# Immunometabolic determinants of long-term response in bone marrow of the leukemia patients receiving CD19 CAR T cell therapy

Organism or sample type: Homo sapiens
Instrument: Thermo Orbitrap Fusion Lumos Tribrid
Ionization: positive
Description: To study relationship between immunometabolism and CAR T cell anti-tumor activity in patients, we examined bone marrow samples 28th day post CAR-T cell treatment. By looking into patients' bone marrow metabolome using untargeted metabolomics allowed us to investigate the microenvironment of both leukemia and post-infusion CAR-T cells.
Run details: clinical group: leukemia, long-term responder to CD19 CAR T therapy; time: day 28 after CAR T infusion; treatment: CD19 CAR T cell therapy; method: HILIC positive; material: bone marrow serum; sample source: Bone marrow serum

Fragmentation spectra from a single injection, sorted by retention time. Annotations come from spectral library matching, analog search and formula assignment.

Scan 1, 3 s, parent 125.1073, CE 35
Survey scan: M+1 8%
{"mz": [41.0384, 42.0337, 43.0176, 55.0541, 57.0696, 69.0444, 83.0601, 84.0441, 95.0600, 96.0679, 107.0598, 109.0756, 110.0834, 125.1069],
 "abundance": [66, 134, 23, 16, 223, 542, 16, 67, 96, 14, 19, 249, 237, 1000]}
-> Composition C7H13N2+; not identified further. Likely class: Azoles.
Assigned peaks: m/z 41.0384 C3H5+ (C4H8N2 lost); m/z 42.0337 C2H4N+ (C5H9N lost); m/z 57.0696 C4H9+ (C3H4N2 lost); m/z 69.0444 C3H5N2+ (C4H8 lost); m/z 95.0600 C5H7N2+ (C2H6 lost); m/z 109.0756 C6H9N2+ (CH4 lost); m/z 125.1069 C7H13N2+ precursor

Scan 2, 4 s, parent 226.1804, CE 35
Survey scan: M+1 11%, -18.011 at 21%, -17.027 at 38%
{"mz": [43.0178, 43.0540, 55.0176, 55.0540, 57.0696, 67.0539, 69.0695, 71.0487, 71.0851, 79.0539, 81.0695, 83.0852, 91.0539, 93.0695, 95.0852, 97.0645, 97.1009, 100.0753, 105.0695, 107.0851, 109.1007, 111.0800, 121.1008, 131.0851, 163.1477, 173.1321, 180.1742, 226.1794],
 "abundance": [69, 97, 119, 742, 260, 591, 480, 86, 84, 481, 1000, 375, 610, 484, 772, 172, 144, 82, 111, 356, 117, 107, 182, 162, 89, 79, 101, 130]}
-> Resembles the [M+H-H2O]+ spectrum of FA 13:1;O2 (m/z 227.1642); the precursor differs by +HN -O. (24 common, 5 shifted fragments) That gives C13H24NO2+. Probably O replaced by NH (such as acid to amide); the site is not known. The link is tentative.
Assigned peaks: m/z 55.0176 C3H3O+; m/z 55.0540 C4H7+; m/z 57.0696 C4H9+; m/z 67.0539 C5H7+; m/z 69.0695 C5H9+; m/z 71.0487 C4H7O+; m/z 71.0851 C5H11+; m/z 79.0539 C6H7+; m/z 81.0695 C6H9+; m/z 83.0852 C6H11+; m/z 93.0695 C7H9+; m/z 95.0852 C7H11+; m/z 97.0645 C6H9O+; m/z 97.1009 C7H13+; m/z 100.0753 C5H10NO+; m/z 107.0851 C8H11+; m/z 109.1007 C8H13+; m/z 111.0800 C7H11O+; m/z 121.1008 C9H13+; m/z 163.1477 C12H19+ (CH5NO2 lost); m/z 180.1742 C12H22N+ (CH2O2 lost); m/z 226.1794 C13H24NO2+ precursor

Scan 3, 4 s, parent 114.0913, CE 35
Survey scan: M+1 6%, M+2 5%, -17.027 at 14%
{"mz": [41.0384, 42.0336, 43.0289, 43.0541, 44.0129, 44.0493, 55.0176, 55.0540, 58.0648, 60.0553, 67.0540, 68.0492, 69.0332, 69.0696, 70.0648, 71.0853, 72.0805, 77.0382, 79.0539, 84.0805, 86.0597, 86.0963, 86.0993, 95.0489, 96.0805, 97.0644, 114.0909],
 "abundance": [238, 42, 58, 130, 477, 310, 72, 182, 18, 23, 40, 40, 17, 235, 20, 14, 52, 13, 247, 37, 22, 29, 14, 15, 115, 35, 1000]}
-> Composition C6H12NO+; not identified further. Likely class: Lactams.
Assigned peaks: m/z 41.0384 C3H5+ (C3H7NO lost); m/z 42.0336 C2H4N+ (C4H8O lost); m/z 43.0541 C3H7+ (C3H5NO lost); m/z 44.0129 CH2NO+ (C5H10 lost); m/z 44.0493 C2H6N+ (C4H6O lost); m/z 55.0176 C3H3O+ (C3H9N lost); m/z 55.0540 C4H7+ (C2H5NO lost); m/z 67.0540 C5H7+ (CH5NO lost); m/z 68.0492 C4H6N+ (C2H6O lost); m/z 69.0696 C5H9+ (CH3NO lost); m/z 70.0648 C4H8N+ (C2H4O lost); m/z 72.0805 C4H10N+ (C2H2O lost); m/z 79.0539 C6H7+ (H2O + NH3 lost); m/z 84.0805 C5H10N+ (CH2O lost); m/z 86.0597 C4H8NO+ (C2H4 lost); m/z 86.0963 C5H12N+ (CO lost); m/z 96.0805 C6H10N+ (H2O lost); m/z 97.0644 C6H9O+ (NH3 lost); m/z 114.0909 C6H12NO+ precursor

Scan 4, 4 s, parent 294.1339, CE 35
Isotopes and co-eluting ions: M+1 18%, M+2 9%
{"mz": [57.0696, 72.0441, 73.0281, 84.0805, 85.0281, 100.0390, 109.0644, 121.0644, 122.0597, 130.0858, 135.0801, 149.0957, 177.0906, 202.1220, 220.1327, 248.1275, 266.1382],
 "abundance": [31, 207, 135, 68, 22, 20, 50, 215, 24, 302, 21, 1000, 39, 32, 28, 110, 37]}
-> Ion C15H20NO5+, likely [M+H]+ of C15H19NO5; structure open.
Assigned peaks: m/z 72.0441 C3H6NO+; m/z 73.0281 C3H5O2+; m/z 84.0805 C5H10N+; m/z 109.0644 C7H9O+; m/z 121.0644 C8H9O+; m/z 130.0858 C6H12NO2+; m/z 149.0957 C10H13O+; m/z 248.1275 C14H18NO3+ (CH2O2 lost)

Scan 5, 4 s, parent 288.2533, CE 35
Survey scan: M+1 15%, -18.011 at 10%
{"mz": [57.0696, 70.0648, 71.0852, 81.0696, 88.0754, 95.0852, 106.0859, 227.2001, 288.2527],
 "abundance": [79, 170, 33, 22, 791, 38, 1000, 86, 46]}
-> Lauryl diethanolamide, C16H33NO3, [M+H]+, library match (level 2). SMILES C(CCCC)CCCCCCC(=O)N(CCO)CCO Chain, branch and double-bond positions are not determined. Class: Lipids and lipid-like molecules / Fatty Acyls.
Assigned peaks: m/z 57.0696 C4H9+; m/z 70.0648 C4H8N+; m/z 71.0852 C5H11+; m/z 81.0696 C6H9+; m/z 88.0754 C4H10NO+; m/z 95.0852 C7H11+; m/z 106.0859 C4H12NO2+; m/z 227.2001 C14H27O2+ (C2H7NO lost); m/z 288.2527 C16H34NO3+ precursor

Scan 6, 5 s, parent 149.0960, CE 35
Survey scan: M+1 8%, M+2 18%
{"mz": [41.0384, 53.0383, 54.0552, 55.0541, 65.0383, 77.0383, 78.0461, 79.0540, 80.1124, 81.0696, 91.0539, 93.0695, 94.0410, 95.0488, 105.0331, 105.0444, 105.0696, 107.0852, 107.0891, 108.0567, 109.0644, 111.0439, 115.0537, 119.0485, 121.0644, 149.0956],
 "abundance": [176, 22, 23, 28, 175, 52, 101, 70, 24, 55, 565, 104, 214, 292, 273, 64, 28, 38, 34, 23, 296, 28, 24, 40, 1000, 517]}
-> Composition C10H13O+; not identified further.
Assigned peaks: m/z 41.0384 C3H5+; m/z 65.0383 C5H5+ (C5H8O lost); m/z 77.0383 C6H5+ (C4H8O lost); m/z 78.0461 C6H6+•; m/z 79.0540 C6H7+ (C4H6O lost); m/z 81.0696 C6H9+ (C4H4O lost); m/z 91.0539 C7H7+ (C3H6O lost); m/z 93.0695 C7H9+ (C3H4O lost); m/z 94.0410 C6H6O+•; m/z 95.0488 C6H7O+ (C4H6 lost); m/z 105.0331 C7H5O+ (C3H8 lost); m/z 109.0644 C7H9O+ (C3H4 lost); m/z 119.0485 C8H7O+ (C2H6 lost); m/z 121.0644 C8H9O+ (C2H4 lost); m/z 149.0956 C10H13O+ precursor

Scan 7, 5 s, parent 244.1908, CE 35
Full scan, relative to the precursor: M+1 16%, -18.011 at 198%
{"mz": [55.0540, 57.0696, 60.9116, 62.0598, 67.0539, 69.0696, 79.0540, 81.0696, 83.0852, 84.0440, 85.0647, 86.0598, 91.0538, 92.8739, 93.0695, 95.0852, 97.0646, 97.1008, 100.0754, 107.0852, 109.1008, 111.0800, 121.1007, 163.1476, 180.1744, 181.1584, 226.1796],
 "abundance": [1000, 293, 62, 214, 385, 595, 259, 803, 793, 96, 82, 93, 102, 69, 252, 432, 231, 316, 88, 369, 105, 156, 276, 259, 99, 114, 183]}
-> Ion C13H26NO3+, likely [M+H]+ of C13H25NO3; structure open.
Assigned peaks: m/z 55.0540 C4H7+; m/z 57.0696 C4H9+; m/z 62.0598 C2H8NO+; m/z 67.0539 C5H7+; m/z 69.0696 C5H9+; m/z 79.0540 C6H7+; m/z 81.0696 C6H9+; m/z 83.0852 C6H11+; m/z 84.0440 C4H6NO+; m/z 85.0647 C5H9O+; m/z 86.0598 C4H8NO+; m/z 91.0538 C7H7+; m/z 93.0695 C7H9+; m/z 95.0852 C7H11+; m/z 97.0646 C6H9O+; m/z 97.1008 C7H13+; m/z 100.0754 C5H10NO+; m/z 107.0852 C8H11+; m/z 109.1008 C8H13+; m/z 111.0800 C7H11O+; m/z 121.1007 C9H13+; m/z 163.1476 C12H19+ (CH7NO3 lost); m/z 180.1744 C12H22N+ (CH2O2 + H2O lost); m/z 181.1584 C12H21O+ (CH5NO2 lost); m/z 226.1796 C13H24NO2+ (H2O lost)

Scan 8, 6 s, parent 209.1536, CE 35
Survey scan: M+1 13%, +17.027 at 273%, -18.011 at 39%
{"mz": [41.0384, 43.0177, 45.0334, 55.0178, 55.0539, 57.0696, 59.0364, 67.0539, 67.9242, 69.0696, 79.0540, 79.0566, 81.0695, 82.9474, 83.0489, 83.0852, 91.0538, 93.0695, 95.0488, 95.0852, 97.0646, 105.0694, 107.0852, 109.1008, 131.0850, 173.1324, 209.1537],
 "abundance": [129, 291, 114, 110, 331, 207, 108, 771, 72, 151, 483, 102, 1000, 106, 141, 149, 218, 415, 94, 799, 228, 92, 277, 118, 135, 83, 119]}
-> Composition C13H21O2+; not identified further.
Assigned peaks: m/z 41.0384 C3H5+; m/z 43.0177 C2H3O+; m/z 45.0334 C2H5O+; m/z 55.0178 C3H3O+; m/z 55.0539 C4H7+; m/z 57.0696 C4H9+; m/z 67.0539 C5H7+; m/z 69.0696 C5H9+; m/z 79.0540 C6H7+; m/z 81.0695 C6H9+; m/z 83.0489 C5H7O+; m/z 83.0852 C6H11+; m/z 91.0538 C7H7+; m/z 93.0695 C7H9+; m/z 95.0488 C6H7O+; m/z 95.0852 C7H11+; m/z 97.0646 C6H9O+; m/z 105.0694 C8H9+; m/z 107.0852 C8H11+; m/z 109.1008 C8H13+; m/z 131.0850 C10H11+ (C3H10O2 lost); m/z 173.1324 C13H17+ (2 H2O lost); m/z 209.1537 C13H21O2+ precursor

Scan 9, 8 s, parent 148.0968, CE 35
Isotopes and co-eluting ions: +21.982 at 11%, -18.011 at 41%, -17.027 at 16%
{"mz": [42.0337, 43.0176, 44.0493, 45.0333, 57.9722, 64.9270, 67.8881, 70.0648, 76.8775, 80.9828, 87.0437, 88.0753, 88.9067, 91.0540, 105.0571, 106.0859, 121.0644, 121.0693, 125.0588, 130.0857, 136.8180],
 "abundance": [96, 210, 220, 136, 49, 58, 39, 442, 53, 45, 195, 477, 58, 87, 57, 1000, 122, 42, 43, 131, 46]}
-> Composition C6H14NO3+; not identified further. Likely class: Carboxylic acids and derivatives.
Assigned peaks: m/z 42.0337 C2H4N+; m/z 43.0176 C2H3O+; m/z 44.0493 C2H6N+; m/z 45.0333 C2H5O+; m/z 70.0648 C4H8N+ (C2H6O3 lost); m/z 87.0437 C4H7O2+ (C2H7NO lost); m/z 88.0753 C4H10NO+ (C2H4O2 lost); m/z 106.0859 C4H12NO2+ (C2H2O lost); m/z 130.0857 C6H12NO2+ (H2O lost)

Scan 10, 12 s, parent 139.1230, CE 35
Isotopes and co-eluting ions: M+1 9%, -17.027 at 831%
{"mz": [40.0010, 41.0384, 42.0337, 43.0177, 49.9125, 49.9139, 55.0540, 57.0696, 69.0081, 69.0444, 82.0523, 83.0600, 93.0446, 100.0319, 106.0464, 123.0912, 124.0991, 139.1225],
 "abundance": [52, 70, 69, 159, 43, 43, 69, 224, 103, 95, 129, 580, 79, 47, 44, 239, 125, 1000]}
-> Composition C8H15N2+; not identified further.
Assigned peaks: m/z 41.0384 C3H5+ (C5H10N2 lost); m/z 42.0337 C2H4N+ (C6H11N lost); m/z 55.0540 C4H7+ (C4H8N2 lost); m/z 57.0696 C4H9+ (C4H6N2 lost); m/z 69.0444 C3H5N2+ (C5H10 lost); m/z 83.0600 C4H7N2+ (C4H8 lost); m/z 123.0912 C7H11N2+ (CH4 lost); m/z 139.1225 C8H15N2+ precursor

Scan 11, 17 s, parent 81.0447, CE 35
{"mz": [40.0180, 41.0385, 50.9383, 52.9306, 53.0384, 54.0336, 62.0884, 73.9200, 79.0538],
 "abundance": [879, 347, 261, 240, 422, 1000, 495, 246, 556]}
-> Composition C4H5N2+; not identified further.
Assigned peaks: m/z 40.0180 C2H2N+ (C2H3N lost); m/z 41.0385 C3H5+ (CN2 lost); m/z 54.0336 C3H4N+ (HCN lost)

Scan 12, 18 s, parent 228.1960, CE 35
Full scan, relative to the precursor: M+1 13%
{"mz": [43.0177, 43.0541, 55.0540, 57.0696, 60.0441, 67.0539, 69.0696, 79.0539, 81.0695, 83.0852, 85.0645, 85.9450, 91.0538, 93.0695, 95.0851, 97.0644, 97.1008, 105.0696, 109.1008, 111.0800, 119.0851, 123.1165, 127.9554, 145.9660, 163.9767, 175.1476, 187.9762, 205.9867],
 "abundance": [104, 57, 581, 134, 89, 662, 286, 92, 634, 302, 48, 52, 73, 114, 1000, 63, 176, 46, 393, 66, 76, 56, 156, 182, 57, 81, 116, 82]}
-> Composition C13H26NO2+; not identified further.
Assigned peaks: m/z 43.0177 C2H3O+; m/z 43.0541 C3H7+; m/z 55.0540 C4H7+; m/z 57.0696 C4H9+; m/z 60.0441 C2H6NO+; m/z 67.0539 C5H7+; m/z 69.0696 C5H9+; m/z 79.0539 C6H7+; m/z 81.0695 C6H9+; m/z 83.0852 C6H11+; m/z 85.0645 C5H9O+; m/z 91.0538 C7H7+; m/z 93.0695 C7H9+; m/z 95.0851 C7H11+; m/z 97.0644 C6H9O+; m/z 97.1008 C7H13+; m/z 105.0696 C8H9+; m/z 109.1008 C8H13+; m/z 111.0800 C7H11O+; m/z 119.0851 C9H11+; m/z 123.1165 C9H15+; m/z 175.1476 C13H19+ (2 H2O + NH3 lost)

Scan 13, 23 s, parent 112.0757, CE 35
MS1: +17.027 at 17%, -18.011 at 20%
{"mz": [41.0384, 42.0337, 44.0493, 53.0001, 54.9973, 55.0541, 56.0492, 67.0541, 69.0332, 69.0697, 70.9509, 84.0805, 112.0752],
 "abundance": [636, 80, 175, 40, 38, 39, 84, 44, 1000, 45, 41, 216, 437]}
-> Composition C6H10NO+; not identified further.
Assigned peaks: m/z 41.0384 C3H5+ (C3H5NO lost); m/z 42.0337 C2H4N+ (C4H6O lost); m/z 44.0493 C2H6N+ (C4H4O lost); m/z 56.0492 C3H6N+ (C3H4O lost); m/z 67.0541 C5H7+ (CH3NO lost); m/z 69.0332 C4H5O+ (C2H5N lost); m/z 69.0697 C5H9+ (HNCO lost); m/z 84.0805 C5H10N+ (CO lost); m/z 112.0752 C6H10NO+ precursor

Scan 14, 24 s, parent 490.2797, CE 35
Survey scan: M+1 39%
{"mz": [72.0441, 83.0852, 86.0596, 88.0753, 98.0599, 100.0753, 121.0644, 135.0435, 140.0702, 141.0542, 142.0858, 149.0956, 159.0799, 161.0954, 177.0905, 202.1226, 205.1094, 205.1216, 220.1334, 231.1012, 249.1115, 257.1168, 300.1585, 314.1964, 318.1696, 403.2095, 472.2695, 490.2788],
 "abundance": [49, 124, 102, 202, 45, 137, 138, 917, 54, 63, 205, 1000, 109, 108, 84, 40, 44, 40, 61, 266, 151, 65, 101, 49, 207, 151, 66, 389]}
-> Composition C27H40NO7+; not identified further.
Assigned peaks: m/z 72.0441 C3H6NO+; m/z 83.0852 C6H11+; m/z 86.0596 C4H8NO+; m/z 88.0753 C4H10NO+; m/z 98.0599 C5H8NO+; m/z 100.0753 C5H10NO+; m/z 121.0644 C8H9O+; m/z 135.0435 C8H7O2+; m/z 140.0702 C7H10NO2+; m/z 141.0542 C7H9O3+; m/z 142.0858 C7H12NO2+; m/z 149.0956 C10H13O+; m/z 159.0799 C11H11O+; m/z 161.0954 C11H13O+; m/z 177.0905 C11H13O2+; m/z 202.1226 C13H16NO+; m/z 205.1216 C13H17O2+; m/z 220.1334 C13H18NO2+; m/z 231.1012 C14H15O3+; m/z 249.1115 C14H17O4+; m/z 257.1168 C16H17O3+; m/z 300.1585 C18H22NO3+; m/z 318.1696 C18H24NO4+; m/z 403.2095 C23H31O6+ (C4H9NO lost); m/z 490.2788 C27H40NO7+ precursor

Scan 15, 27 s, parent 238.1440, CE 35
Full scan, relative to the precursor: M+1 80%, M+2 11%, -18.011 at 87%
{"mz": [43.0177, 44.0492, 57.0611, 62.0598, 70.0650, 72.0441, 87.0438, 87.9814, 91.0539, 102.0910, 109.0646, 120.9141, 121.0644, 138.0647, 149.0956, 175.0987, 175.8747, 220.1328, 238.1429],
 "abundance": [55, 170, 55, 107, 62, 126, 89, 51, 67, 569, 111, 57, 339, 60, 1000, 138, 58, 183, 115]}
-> Not annotated.

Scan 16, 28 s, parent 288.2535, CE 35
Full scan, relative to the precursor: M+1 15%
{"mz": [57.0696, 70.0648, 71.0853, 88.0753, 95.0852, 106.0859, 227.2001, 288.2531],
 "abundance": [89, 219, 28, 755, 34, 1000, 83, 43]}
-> [M+H]+, C16H33NO3, CCCCCCCCCCCC(=O)N(CCO)CCO, Lauryl diethanolamide [level 2] The spectrum does not place double bonds or branches. Compound class: Fatty Acyls.
Assigned peaks: m/z 57.0696 C4H9+; m/z 70.0648 C4H8N+; m/z 71.0853 C5H11+; m/z 88.0753 C4H10NO+; m/z 95.0852 C7H11+; m/z 106.0859 C4H12NO2+; m/z 227.2001 C14H27O2+ (C2H7NO lost); m/z 288.2531 C16H34NO3+ precursor

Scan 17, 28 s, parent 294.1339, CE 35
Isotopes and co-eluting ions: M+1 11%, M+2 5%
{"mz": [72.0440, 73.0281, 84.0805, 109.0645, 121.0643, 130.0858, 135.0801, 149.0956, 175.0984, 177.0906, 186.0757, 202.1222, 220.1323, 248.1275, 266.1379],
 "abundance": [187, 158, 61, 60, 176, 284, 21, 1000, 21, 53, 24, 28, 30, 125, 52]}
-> Ion C15H20NO5+, likely [M+H]+ of C15H19NO5; structure open.
Assigned peaks: m/z 72.0440 C3H6NO+; m/z 73.0281 C3H5O2+; m/z 84.0805 C5H10N+; m/z 109.0645 C7H9O+; m/z 121.0643 C8H9O+; m/z 130.0858 C6H12NO2+; m/z 149.0956 C10H13O+; m/z 177.0906 C11H13O2+; m/z 248.1275 C14H18NO3+ (CH2O2 lost); m/z 266.1379 C14H20NO4+ (CO lost)

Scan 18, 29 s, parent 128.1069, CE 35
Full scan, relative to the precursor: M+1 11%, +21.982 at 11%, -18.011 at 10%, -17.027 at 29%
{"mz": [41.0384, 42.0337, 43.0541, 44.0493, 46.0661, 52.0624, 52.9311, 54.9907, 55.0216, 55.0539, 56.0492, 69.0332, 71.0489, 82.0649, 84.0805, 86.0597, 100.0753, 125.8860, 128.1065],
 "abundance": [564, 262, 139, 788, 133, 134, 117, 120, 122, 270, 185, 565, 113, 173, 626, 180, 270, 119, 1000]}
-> Composition C7H14NO+; not identified further.
Possible structures for C7H14NO [M]+ (probability): 1,1-dimethylpyrrolidin-1-ium-2-carbaldehyde, C[N+]1(C)CCCC1C=O 15%; 1-ethyl-1-methylpyrrolidin-1-ium-2-one, CC[N+]1(C)CCCC1=O 4%; other 81%
Assigned peaks: m/z 41.0384 C3H5+ (C4H9NO lost); m/z 42.0337 C2H4N+ (C5H10O lost); m/z 43.0541 C3H7+ (C4H7NO lost); m/z 44.0493 C2H6N+ (C5H8O lost); m/z 55.0539 C4H7+ (C3H7NO lost); m/z 56.0492 C3H6N+ (C4H8O lost); m/z 69.0332 C4H5O+ (C3H9N lost); m/z 71.0489 C4H7O+ (C3H7N lost); m/z 82.0649 C5H8N+ (C2H6O lost); m/z 84.0805 C5H10N+ (C2H4O lost); m/z 86.0597 C4H8NO+ (C3H6 lost); m/z 100.0753 C5H10NO+ (C2H4 lost); m/z 128.1065 C7H14NO+ precursor

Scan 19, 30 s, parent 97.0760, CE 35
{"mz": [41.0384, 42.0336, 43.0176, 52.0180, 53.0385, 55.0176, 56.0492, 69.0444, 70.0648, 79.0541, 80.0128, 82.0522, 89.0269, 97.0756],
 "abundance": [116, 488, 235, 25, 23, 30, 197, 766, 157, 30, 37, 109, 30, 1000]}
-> Ion C5H9N2+, likely [M+H]+ of C5H8N2; structure open.
Assigned peaks: m/z 41.0384 C3H5+ (C2H4N2 lost); m/z 42.0336 C2H4N+ (C3H5N lost); m/z 56.0492 C3H6N+ (C2H3N lost); m/z 69.0444 C3H5N2+ (C2H4 lost); m/z 70.0648 C4H8N+ (HCN lost); m/z 97.0756 C5H9N2+ precursor

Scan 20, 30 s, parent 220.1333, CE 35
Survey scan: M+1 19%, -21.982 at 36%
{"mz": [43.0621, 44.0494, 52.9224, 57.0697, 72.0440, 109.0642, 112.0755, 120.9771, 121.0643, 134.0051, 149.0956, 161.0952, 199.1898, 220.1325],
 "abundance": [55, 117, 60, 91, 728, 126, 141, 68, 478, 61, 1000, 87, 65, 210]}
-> Composition C13H18NO2+; not identified further.
Assigned peaks: m/z 44.0494 C2H6N+; m/z 57.0697 C4H9+; m/z 72.0440 C3H6NO+; m/z 109.0642 C7H9O+; m/z 112.0755 C6H10NO+; m/z 121.0643 C8H9O+ (C5H9NO lost); m/z 149.0956 C10H13O+ (C3H5NO lost); m/z 161.0952 C11H13O+ (C2H5NO lost); m/z 220.1325 C13H18NO2+ precursor
